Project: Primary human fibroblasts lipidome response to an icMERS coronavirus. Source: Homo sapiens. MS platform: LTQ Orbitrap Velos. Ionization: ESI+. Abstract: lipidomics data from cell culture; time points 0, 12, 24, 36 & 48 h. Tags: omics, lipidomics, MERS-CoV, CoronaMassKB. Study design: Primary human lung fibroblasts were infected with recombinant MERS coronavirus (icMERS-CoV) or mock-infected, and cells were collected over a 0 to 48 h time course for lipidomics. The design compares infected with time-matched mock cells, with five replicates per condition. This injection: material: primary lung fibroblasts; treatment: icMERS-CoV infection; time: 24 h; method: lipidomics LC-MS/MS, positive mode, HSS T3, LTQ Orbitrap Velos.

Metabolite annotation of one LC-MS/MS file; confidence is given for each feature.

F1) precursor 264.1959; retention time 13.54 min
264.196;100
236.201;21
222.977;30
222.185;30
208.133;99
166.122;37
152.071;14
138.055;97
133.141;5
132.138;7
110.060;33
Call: C16H26NO2+; most likely C16H25NO2 as [M+H]+. No structure assigned.
Candidates for C16H25NO2 [M+H]+, with the chance of each: N-(3,5-ditert-butyl-2-hydroxyphenyl)acetamide, CC(=O)Nc1cc(C(C)(C)C)cc(C(C)(C)C)c1O (0.10); N-(3,5-ditert-butyl-4-hydroxyphenyl)acetamide, CC(=O)Nc1cc(C(C)(C)C)c(O)c(C(C)(C)C)c1 (0.09); none of these (0.81)
Fragment ions: 110.060 C6H8NO+; 132.138 C7H18NO+; 138.055 C7H8NO2+; 152.071 C8H10NO2+; 166.122 C10H16NO+; 208.133 C12H18NO2+; 222.185 C14H24NO+; 236.201 C15H26NO+; 264.196 C16H26NO2+ (precursor)

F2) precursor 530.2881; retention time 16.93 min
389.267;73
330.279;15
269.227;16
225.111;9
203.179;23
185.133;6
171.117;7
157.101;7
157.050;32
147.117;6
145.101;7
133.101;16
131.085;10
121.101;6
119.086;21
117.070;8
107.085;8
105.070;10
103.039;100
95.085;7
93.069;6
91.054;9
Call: C26H45NO8P+; most likely C26H44NO8P as [M+H]+. No structure assigned. Class: Glycerophospholipids.
Candidates for C26H44NO8P [M+H]+, with the chance of each: CCCCCC=CCC=CCC=CCC=CCCCC(=O)OCC(COP(=O)(O)OCCN)OC=O (in silico) (0.07); CCCCCC=CCC=CCC=CCC=CCCCC(=O)OC(COC=O)COP(=O)(O)OCCN (in silico) (0.06); none of these (0.87)
Fragment ions: 91.054 C7H7+; 93.069 C7H9+; 95.085 C7H11+; 103.039 C4H7O3+; 105.070 C8H9+; 107.085 C8H11+; 117.070 C9H9+; 119.086 C9H11+; 121.101 C9H13+; 131.085 C10H11+; 133.101 C10H13+; 145.101 C11H13+; 147.117 C11H15+; 157.050 C7H9O4+; 157.101 C12H13+; 171.117 C13H15+; 185.133 C14H17+; 203.179 C15H23+; 225.111 C12H17O4+; 269.227 C20H29+; 330.279 C22H36NO+; 389.267 C24H37O4+

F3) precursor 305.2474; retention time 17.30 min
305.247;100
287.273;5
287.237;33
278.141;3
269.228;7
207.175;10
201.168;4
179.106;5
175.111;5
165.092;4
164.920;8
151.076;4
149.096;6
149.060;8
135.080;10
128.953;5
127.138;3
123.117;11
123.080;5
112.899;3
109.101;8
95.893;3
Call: Ion formula C20H33O2+; adduct and structure open.
Candidates, with the chance of each: CC1(C)CCCC2(C)C1C(O)CC13CC(CCC12)C(O)(CO)C3 as [M+H-H2O]+ (0.06); CC1(C)C(O)CCC2(C)C3CCC4CC3(CCC12)CC4(O)CO as [M+H-H2O]+ (0.05); CC1C(=O)C23CCC4C(C)(C)CCCC4(C)C2C(O)CC1C3 as [M+H]+ (0.04); none of these (0.85)
Fragment ions: 109.101 C8H13+; 123.080 C8H11O+; 123.117 C9H15+; 135.080 C9H11O+; 149.060 C9H9O2+; 149.096 C10H13O+; 151.076 C9H11O2+; 165.092 C10H13O2+; 175.111 C12H15O+; 179.106 C11H15O2+; 207.175 C14H23O+; 287.237 C20H31O+; 305.247 C20H33O2+ (precursor)

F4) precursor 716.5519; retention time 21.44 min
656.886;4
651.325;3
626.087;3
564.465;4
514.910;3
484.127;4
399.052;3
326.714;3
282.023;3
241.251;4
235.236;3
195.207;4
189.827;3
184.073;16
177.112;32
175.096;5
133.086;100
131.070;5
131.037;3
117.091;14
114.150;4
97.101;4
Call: C36H78NO12+; most likely C36H74O12 as [M+NH4]+. No structure assigned. Class: Organooxygen compounds.
Candidates for C36H74O12 [M+NH4]+, with the chance of each: CCCCCCCCCCCCCCOCCOCCOCCOCCOCCOCCOCCOCCOCCOCCOCCO (0.52); none of these (0.48)
Fragment ions: 117.091 C6H13O2+; 131.070 C6H11O3+; 133.086 C6H13O3+; 175.096 C8H15O4+; 177.112 C8H17O4+; 184.073 C9H12O4+•

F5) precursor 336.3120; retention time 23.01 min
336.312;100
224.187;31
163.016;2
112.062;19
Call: C19H38N5+; most likely C19H37N5 as [M+H]+. No structure assigned. Class: Triazines.
Candidates for C19H37N5 [M+H]+, with the chance of each: CC(C)(C)CC(C)(C)Nc1ncnc(NC(C)(C)CC(C)(C)C)n1 (0.49); 2-N,4-N-bis(2-ethylhexyl)-1,3,5-triazine-2,4-diamine, CCCCC(CC)CNc1ncnc(NCC(CC)CCCC)n1 (0.06); CCC(C)(C)C(C)(C)Nc1ncnc(NC(C)(C)C(C)(C)CC)n1 (0.05); none of these (0.40)
Fragment ions: 224.187 C11H22N5+; 336.312 C19H38N5+ (precursor)

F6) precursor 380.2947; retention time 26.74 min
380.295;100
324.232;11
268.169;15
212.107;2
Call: C26H38NO+; most likely C26H37NO as [M+H]+. No structure assigned.
Candidates for C26H37NO [M+H]+, with the chance of each: 2-phenyl-N-(2,4,6-tritert-butylphenyl)acetamide, CC(C)(C)c1cc(C(C)(C)C)c(NC(=O)Cc2ccccc2)c(C(C)(C)C)c1 (0.22); Cc1ccc(C(=O)Nc2c(C(C)(C)C)cc(C(C)(C)C)cc2C(C)(C)C)cc1 (in silico) (0.04); none of these (0.74)
Fragment ions: 212.107 C14H14NO+; 268.169 C18H22NO+; 324.232 C22H30NO+; 380.295 C26H38NO+ (precursor)

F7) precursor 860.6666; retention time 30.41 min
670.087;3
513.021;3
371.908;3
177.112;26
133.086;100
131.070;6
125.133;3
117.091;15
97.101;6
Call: C44H94NO14+; most likely C44H90O14 as [M+NH4]+. No structure assigned. Class: Organooxygen compounds.
Candidates for C44H90O14 [M+NH4]+, with the chance of each: CCCCCCCCCCCCCCCCCCOCCOCCOCCOCCOCCOCCOCCOCCOCCOCCOCCOCCOCCO (0.52); none of these (0.48)
Fragment ions: 97.101 C7H13+; 117.091 C6H13O2+; 131.070 C6H11O3+; 133.086 C6H13O3+; 177.112 C8H17O4+

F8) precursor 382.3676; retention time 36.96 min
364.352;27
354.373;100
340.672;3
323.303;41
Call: Ion formula C24H48NO2+; adduct and structure open.
Fragment ions: 354.373 C23H48NO+

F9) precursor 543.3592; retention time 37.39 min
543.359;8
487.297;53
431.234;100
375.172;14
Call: C33H52O4P+; most likely C33H51O4P as [M+H]+. No structure assigned.
Candidates for C33H51O4P [M+H]+, with the chance of each: CCC(C)OP1(=O)Oc2c(cc(C(C)(C)C)cc2C(C)(C)C)Cc2cc(C(C)(C)C)cc(C(C)(C)C)c2O1 (0.11); none of these (0.89)
Fragment ions: 375.172 C21H28O4P+; 431.234 C25H36O4P+; 487.297 C29H44O4P+; 543.359 C33H52O4P+ (precursor)

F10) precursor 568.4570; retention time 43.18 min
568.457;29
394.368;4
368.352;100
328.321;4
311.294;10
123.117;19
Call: Ion formula probably C33H62NO6+.
Fragment ions: 123.117 C9H15+; 311.294 C20H39O2+; 368.352 C23H46NO2+; 394.368 C25H48NO2+; 568.457 C33H62NO6+ (precursor)

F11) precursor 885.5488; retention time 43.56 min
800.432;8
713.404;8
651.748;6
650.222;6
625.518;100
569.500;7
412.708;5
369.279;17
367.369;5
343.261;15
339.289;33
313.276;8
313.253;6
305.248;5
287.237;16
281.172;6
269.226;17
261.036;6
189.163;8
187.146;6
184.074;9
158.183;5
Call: C47H82O13P+; most likely C47H81O13P as [M+H]+. No structure assigned. Class: Glycerophospholipids.
Fragment ions: 189.163 C14H21+; 261.036 C6H14O9P+; 269.226 C20H29+; 287.237 C20H31O+; 305.248 C20H33O2+; 313.253 C22H33O+; 339.289 C21H39O3+; 369.279 C25H37O2+; 713.404 C37H62O11P+

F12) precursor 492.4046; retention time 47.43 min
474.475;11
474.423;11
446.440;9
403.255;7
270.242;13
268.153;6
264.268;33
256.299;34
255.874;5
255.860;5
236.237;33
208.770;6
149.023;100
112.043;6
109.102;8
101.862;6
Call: Ion formula C30H54NO4+; adduct and structure open.
Fragment ions: 109.102 C8H13+; 149.023 C8H5O3+; 236.237 C16H30N+; 256.299 C17H38N+; 264.268 C18H34N+; 268.153 C14H22NO4+; 270.242 C16H32NO2+

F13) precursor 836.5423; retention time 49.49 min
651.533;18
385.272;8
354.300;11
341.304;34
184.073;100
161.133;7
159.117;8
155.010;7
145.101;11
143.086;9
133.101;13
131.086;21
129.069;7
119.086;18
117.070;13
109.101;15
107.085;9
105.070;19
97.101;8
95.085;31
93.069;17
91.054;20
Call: Lipid PS 40:6 (C46H78NO10P, [M+H]+); chains and positions are not fixed.
Fragment ions: 91.054 C7H7+; 93.069 C7H9+; 95.085 C7H11+; 97.101 C7H13+; 105.070 C8H9+; 107.085 C8H11+; 109.101 C8H13+; 117.070 C9H9+; 119.086 C9H11+; 129.069 C10H9+; 131.086 C10H11+; 133.101 C10H13+; 143.086 C11H11+; 145.101 C11H13+; 155.010 C3H8O5P+; 159.117 C12H15+; 161.133 C12H17+; 184.073 C5H15NO4P+; 341.304 C21H41O3+; 354.300 C21H40NO3+

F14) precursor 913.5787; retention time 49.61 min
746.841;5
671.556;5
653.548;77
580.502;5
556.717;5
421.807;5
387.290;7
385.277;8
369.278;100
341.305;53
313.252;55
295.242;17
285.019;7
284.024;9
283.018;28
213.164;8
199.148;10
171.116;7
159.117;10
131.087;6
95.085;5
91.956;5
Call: C49H86O13P+; most likely C49H85O13P as [M+H]+. No structure assigned. Class: Glycerophospholipids.
Fragment ions: 95.085 C7H11+; 159.117 C12H15+; 199.148 C15H19+; 213.164 C16H21+; 295.242 C22H31+; 313.252 C22H33O+; 341.305 C21H41O3+; 369.278 C25H37O2+; 387.290 C25H39O3+

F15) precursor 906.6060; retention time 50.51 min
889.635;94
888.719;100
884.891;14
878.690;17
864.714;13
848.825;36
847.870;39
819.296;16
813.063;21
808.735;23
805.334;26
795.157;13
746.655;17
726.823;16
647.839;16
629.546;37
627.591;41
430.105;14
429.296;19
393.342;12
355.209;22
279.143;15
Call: Level 3: PI 38:3 | C47H85O13P | [M+NH4]+.
Fragment ions: 279.143 C12H23O7+; 429.296 C20H46O7P+; 627.591 C39H79O5+

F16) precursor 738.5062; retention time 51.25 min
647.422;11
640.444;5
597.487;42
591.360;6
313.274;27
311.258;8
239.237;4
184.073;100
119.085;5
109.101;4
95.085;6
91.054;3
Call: Ion formula C41H73NO8P+; adduct and structure open. Class: Glycerophospholipids.
Fragment ions: 95.085 C7H11+; 119.085 C9H11+; 184.073 C5H15NO4P+; 311.258 C19H35O3+; 313.274 C19H37O3+; 597.487 C39H65O4+

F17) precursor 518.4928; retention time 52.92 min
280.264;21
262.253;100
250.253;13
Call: Ion formula C34H64NO2+; adduct and structure open. Class: Sphingolipids.
Fragment ions: 250.253 C17H32N+; 262.253 C18H32N+; 280.264 C18H34NO+

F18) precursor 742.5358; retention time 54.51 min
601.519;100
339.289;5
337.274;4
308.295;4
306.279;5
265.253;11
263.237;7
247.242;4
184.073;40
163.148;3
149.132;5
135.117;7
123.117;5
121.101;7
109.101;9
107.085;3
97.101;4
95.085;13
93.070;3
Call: Ion formula C41H77NO8P+; adduct and structure open. Class: Glycerophospholipids.
Fragment ions: 95.085 C7H11+; 97.101 C7H13+; 109.101 C8H13+; 121.101 C9H13+; 123.117 C9H15+; 135.117 C10H15+; 149.132 C11H17+; 184.073 C5H15NO4P+; 263.237 C18H31O+; 265.253 C18H33O+; 306.279 C20H36NO+; 337.274 C21H37O3+; 339.289 C21H39O3+; 601.519 C39H69O4+

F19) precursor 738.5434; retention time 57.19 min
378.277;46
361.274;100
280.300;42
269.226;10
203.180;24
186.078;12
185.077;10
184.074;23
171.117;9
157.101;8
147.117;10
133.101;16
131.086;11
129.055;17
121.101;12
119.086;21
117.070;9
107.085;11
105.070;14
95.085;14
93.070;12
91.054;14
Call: Ion formula C42H77NO7P+; adduct and structure open. Class: Glycerophospholipids.
Fragment ions: 91.054 C7H7+; 93.070 C7H9+; 95.085 C7H11+; 105.070 C8H9+; 107.085 C8H11+; 117.070 C9H9+; 119.086 C9H11+; 121.101 C9H13+; 129.055 C6H9O3+; 131.086 C10H11+; 133.101 C10H13+; 147.117 C11H15+; 157.101 C12H13+; 171.117 C13H15+; 184.074 C5H15NO4P+; 203.180 C15H23+; 269.226 C20H29+; 280.300 C19H38N+; 361.274 C23H37O3+; 378.277 C19H41NO4P+

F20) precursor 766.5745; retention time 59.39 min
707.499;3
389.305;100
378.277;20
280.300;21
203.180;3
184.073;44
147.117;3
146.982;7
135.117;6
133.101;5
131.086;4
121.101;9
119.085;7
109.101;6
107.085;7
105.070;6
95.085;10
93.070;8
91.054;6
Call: Ion formula C44H81NO7P+; adduct and structure open. Class: Glycerophospholipids.
Fragment ions: 91.054 C7H7+; 93.070 C7H9+; 95.085 C7H11+; 105.070 C8H9+; 107.085 C8H11+; 109.101 C8H13+; 119.085 C9H11+; 121.101 C9H13+; 133.101 C10H13+; 135.117 C10H15+; 184.073 C5H15NO4P+; 280.300 C19H38N+; 378.277 C19H41NO4P+; 389.305 C25H41O3+
